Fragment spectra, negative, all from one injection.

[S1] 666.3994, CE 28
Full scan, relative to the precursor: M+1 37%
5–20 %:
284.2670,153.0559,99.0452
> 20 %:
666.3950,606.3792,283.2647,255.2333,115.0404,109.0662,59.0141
Ion formula C32H61NO11P-; adduct and structure open. Likely class: Glycerophospholipids. Estimated probability 0.94. Retention 6.4 min.
Assigned peaks: 59.0141: C2H3O2-; 99.0452: C5H7O2-; 109.0662: C7H9O-; 115.0404: C5H7O3-; 153.0559: C8H9O3-; 255.2333: C16H31O2-; 283.2647: C18H35O2-; 606.3792: C30H57NO9P-; 666.3950: C32H61NO11P- precursor

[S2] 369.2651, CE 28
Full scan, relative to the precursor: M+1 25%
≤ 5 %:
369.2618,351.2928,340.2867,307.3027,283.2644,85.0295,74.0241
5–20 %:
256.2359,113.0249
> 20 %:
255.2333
Ion formula C21H37O5-; adduct and structure open. Likely class: Fatty Acyls. Estimated probability 1.00. Retention 6.5 min.
Assigned peaks: 113.0249: C5H5O3-; 255.2333: C16H31O2-; 369.2618: C21H37O5- precursor

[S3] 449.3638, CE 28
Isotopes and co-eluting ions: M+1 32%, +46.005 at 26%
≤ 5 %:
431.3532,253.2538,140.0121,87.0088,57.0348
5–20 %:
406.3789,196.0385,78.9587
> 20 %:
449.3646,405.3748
Ion formula C28H49O4-; adduct and structure open. Likely class: Fatty Acyls. Estimated probability 1.00. Retention 6.2 min.
Assigned peaks: 57.0348: C3H5O-; 87.0088: C3H3O3-; 253.2538: C17H33O-; 405.3748: C27H49O2-; 431.3532: C28H47O3-; 449.3646: C28H49O4- precursor

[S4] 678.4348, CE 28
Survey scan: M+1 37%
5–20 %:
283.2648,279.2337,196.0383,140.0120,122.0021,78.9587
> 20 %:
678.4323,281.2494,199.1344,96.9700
C34H65NO10P- fits the precursor and fragments; [M-H]- of C34H66NO10P. Structure not assigned. Retention 6.5 min.
Assigned peaks: 78.9587: O3P-; 96.9700: H2O4P-; 122.0021: C2H5NO3P-; 140.0120: C2H7NO4P-; 196.0383: C5H11NO5P-; 199.1344: C11H19O3-; 279.2337: C18H31O2-; 281.2494: C18H33O2-; 283.2648: C18H35O2-; 678.4323: C34H65NO10P- precursor

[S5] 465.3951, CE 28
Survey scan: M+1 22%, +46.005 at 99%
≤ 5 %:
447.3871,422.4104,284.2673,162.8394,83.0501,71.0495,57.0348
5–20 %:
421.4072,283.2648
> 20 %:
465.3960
Ion C29H53O4-, likely [M-H]- of C29H54O4; structure open. Estimated probability 0.97. Retention 6.3 min.
Assigned peaks: 57.0348: C3H5O-; 71.0495: C4H7O-; 83.0501: C5H7O-; 283.2648: C18H35O2-; 421.4072: C28H53O2-; 465.3960: C29H53O4- precursor

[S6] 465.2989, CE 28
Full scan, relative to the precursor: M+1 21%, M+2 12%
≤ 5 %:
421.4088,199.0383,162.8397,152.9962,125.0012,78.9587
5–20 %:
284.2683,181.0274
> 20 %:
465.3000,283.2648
Ion C23H46O7P-, likely [M-H]- of C23H47O7P; structure open. Likely class: Glycerophospholipids. Estimated probability 0.86. Retention 6.4 min.
Ranked candidates for C23H47O7P [M-H]-: CCCCCCCCCCCCCCCCCC(=O)OCC(O)COP(=O)(O)OCC (in silico), p=0.17; other, p=0.83
Assigned peaks: 78.9587: O3P-; 181.0274: C5H10O5P-; 283.2648: C18H35O2-; 465.3000: C23H46O7P- precursor

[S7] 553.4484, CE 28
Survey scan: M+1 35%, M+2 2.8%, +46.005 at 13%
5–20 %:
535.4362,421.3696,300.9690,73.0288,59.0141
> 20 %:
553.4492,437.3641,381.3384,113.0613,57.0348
Ion C33H61O6-, likely [M-H]- of C33H62O6; structure open. Estimated probability 0.91. Retention 6.3 min.
Assigned peaks: 57.0348: C3H5O-; 59.0141: C2H3O2-; 73.0288: C3H5O2-; 113.0613: C6H9O2-; 381.3384: C24H45O3-; 421.3696: C27H49O3-; 437.3641: C27H49O4-; 535.4362: C33H59O5-; 553.4492: C33H61O6- precursor

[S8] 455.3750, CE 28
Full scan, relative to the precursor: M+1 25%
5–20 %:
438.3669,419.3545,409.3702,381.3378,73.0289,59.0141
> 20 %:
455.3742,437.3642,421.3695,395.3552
Ion formula C27H51O5-; adduct and structure open. Estimated probability 0.99. Retention 6.2 min.
Assigned peaks: 59.0141: C2H3O2-; 73.0289: C3H5O2-; 381.3378: C24H45O3-; 395.3552: C25H47O3-; 409.3702: C26H49O3-; 419.3545: C27H47O3-; 437.3642: C27H49O4-; 455.3742: C27H51O5- precursor

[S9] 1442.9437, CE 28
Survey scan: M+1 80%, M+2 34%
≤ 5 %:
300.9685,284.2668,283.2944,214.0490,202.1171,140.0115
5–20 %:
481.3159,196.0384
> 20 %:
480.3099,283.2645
No confident match or formula. Retention 6.4 min.

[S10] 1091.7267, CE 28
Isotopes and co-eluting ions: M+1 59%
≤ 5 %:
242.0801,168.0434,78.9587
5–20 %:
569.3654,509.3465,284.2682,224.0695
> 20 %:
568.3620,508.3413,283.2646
Unassigned. Retention 6.3 min.

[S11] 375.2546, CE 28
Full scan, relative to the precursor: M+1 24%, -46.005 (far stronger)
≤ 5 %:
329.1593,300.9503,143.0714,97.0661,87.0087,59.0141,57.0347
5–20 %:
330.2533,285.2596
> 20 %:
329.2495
Ion formula C23H35O4-; adduct and structure open. Likely class: Fatty Acyls. Estimated probability 1.00. Retention 6.4 min.
Assigned peaks: 59.0141: C2H3O2-; 87.0087: C3H3O3-; 285.2596: C21H33-; 329.2495: C22H33O2-

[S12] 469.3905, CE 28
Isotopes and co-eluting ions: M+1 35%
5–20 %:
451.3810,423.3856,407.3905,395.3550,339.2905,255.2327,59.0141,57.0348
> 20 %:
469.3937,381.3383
Unknown. Retention 6.3 min.

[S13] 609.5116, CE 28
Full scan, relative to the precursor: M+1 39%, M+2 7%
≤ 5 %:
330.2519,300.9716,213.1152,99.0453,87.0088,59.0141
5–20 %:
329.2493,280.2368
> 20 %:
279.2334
The ion is best explained as C37H69O6-. Retention 6.5 min.
Assigned peaks: 279.2334: C18H31O2-; 329.2493: C22H33O2-

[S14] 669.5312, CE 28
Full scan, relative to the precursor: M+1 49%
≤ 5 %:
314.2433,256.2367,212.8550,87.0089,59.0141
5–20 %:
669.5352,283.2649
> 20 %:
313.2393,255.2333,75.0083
The ion is best explained as C39H73O8-. Retention 6.5 min.
Assigned peaks: 75.0083: C2H3O3-; 255.2333: C16H31O2-; 283.2649: C18H35O2-; 313.2393: C18H33O4-; 669.5352: C39H73O8- precursor

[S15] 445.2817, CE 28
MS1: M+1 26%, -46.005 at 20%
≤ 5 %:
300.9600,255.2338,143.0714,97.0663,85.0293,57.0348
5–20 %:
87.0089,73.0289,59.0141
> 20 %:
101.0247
Ion formula probably C23H41O8-. Estimated probability 0.51. Retention 6.5 min.
Assigned peaks: 59.0141: C2H3O2-; 73.0289: C3H5O2-; 85.0293: C4H5O2-; 87.0089: C3H3O3-; 101.0247: C4H5O3-

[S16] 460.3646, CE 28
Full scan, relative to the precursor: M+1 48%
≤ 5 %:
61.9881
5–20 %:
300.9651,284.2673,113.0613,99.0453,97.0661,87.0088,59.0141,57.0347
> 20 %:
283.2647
The ion is best explained as C25H50NO6-. Retention 6.2 min.
Assigned peaks: 57.0347: C3H5O-; 59.0141: C2H3O2-; 87.0088: C3H3O3-; 97.0661: C6H9O-; 99.0453: C5H7O2-; 113.0613: C6H9O2-; 283.2647: C18H35O2-

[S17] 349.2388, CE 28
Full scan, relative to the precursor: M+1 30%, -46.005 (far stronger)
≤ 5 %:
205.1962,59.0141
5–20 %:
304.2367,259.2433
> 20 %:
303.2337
Ion formula C21H33O4-; adduct and structure open. Likely class: Fatty Acyls. Estimated probability 1.00. Retention 6.3 min.
Assigned peaks: 59.0141: C2H3O2-; 259.2433: C19H31-; 303.2337: C20H31O2-

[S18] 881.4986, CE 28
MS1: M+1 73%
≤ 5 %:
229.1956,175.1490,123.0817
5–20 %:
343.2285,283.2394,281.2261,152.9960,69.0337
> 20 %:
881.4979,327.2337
Ion formula probably C50H74O11P-. Retention 6.5 min.
Assigned peaks: 69.0337: C4H5O-; 123.0817: C8H11O-; 152.9960: C3H6O5P-; 175.1490: C13H19-; 229.1956: C17H25-; 281.2261: C14H34O3P-; 327.2337: C22H31O2-; 343.2285: C22H31O3-; 881.4979: C50H74O11P- precursor

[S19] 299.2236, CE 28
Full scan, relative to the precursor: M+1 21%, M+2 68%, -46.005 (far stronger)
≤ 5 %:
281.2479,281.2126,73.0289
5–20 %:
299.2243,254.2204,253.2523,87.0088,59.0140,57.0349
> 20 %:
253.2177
Ion formula C17H31O4-; adduct and structure open. Likely class: Fatty Acyls. Estimated probability 1.00. Retention 6.3 min.
Assigned peaks: 57.0349: C3H5O-; 59.0140: C2H3O2-; 87.0088: C3H3O3-; 253.2177: C16H29O2-; 299.2243: C17H31O4- precursor

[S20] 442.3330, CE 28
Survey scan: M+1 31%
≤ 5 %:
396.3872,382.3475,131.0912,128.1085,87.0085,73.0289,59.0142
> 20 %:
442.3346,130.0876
Ion C28H44NO3-, likely [M-H]- of C28H45NO3; structure open. Likely class: Carboxylic acids and derivatives. Estimated probability 0.78. Retention 6.3 min.
Assigned peaks: 130.0876: C6H12NO2-; 442.3346: C28H44NO3- precursor

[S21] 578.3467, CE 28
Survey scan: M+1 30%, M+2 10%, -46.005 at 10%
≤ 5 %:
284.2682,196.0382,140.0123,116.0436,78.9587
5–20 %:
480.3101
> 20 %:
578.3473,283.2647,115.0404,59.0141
Ion formula C28H53NO9P-; adduct and structure open. Likely class: Glycerophospholipids. Estimated probability 1.00. Retention 6.5 min.
Assigned peaks: 59.0141: C2H3O2-; 115.0404: C5H7O3-; 140.0123: C2H7NO4P-; 196.0382: C5H11NO5P-; 283.2647: C18H35O2-; 480.3101: C23H47NO7P-; 578.3473: C28H53NO9P- precursor

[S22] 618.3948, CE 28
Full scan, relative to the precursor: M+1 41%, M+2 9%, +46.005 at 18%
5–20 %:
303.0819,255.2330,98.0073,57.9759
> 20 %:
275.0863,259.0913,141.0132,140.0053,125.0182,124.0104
No annotation. Retention 6.2 min.

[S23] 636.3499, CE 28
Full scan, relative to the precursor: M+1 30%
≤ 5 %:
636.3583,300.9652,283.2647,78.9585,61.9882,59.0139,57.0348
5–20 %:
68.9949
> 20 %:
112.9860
No confident match or formula. Retention 6.3 min.

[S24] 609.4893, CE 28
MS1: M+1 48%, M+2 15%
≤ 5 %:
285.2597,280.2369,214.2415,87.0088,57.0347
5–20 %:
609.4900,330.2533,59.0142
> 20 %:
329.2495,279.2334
Ion formula C40H65O4-; adduct and structure open. Likely class: Fatty Acyls. Estimated probability 0.97. Retention 6.5 min.
Assigned peaks: 59.0142: C2H3O2-; 279.2334: C18H31O2-; 285.2597: C21H33-; 329.2495: C22H33O2-; 609.4900: C40H65O4- precursor

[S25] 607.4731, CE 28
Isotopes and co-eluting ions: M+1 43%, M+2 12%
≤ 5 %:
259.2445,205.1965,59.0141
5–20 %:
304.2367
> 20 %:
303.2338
Ion formula C40H63O4-; adduct and structure open. Likely class: Fatty Acyls. Estimated probability 1.00. Retention 6.3 min.
Assigned peaks: 259.2445: C19H31-; 303.2338: C20H31O2-

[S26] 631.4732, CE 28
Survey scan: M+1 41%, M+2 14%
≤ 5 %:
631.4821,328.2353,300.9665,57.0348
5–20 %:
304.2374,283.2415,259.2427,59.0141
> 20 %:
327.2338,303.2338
Ion formula C42H63O4-; adduct and structure open. Likely class: Fatty Acyls. Estimated probability 0.98. Retention 6.3 min.
Assigned peaks: 59.0141: C2H3O2-; 259.2427: C19H31-; 303.2338: C20H31O2-; 327.2338: C22H31O2-

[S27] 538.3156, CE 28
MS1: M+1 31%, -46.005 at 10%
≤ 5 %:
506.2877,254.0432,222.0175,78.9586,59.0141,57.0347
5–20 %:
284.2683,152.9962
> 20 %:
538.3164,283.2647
Ion formula C25H49NO9P-; adduct and structure open. Likely class: Glycerophospholipids. Estimated probability 0.95. Retention 6.2 min.
Assigned peaks: 152.9962: C3H6O5P-; 283.2647: C18H35O2-; 538.3164: C25H49NO9P- precursor

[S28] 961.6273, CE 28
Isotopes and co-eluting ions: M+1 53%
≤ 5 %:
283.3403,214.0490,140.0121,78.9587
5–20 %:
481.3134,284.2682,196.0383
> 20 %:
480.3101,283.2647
Ion formula C46H95N2O14P2-; adduct and structure open. Likely class: Glycerophospholipids. Estimated probability 0.91. Retention 6.4 min.
Assigned peaks: 196.0383: C5H11NO5P-; 283.2647: C18H35O2-; 480.3101: C23H47NO7P-

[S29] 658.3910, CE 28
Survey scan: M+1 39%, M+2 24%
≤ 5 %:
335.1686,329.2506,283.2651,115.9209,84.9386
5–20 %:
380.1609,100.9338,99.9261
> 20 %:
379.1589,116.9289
Unknown. Retention 6.5 min.

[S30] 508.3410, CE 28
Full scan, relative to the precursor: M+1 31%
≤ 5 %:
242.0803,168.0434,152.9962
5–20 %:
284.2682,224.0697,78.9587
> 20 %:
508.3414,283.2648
Ion formula C25H51NO7P-; adduct and structure open. Likely class: Glycerophospholipids. Estimated probability 1.00. Retention 6.3 min.
Assigned peaks: 78.9587: O3P-; 224.0697: C7H15NO5P-; 283.2648: C18H35O2-; 508.3414: C25H51NO7P- precursor

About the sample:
Organism or sample type: Mus musculus
MS platform: Thermo Q Exactive HF hybrid Orbitrap
Study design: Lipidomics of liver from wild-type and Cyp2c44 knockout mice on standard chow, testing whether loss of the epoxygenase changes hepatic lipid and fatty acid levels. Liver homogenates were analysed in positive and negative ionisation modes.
Medium: standard chow diet
Material: liver
Title: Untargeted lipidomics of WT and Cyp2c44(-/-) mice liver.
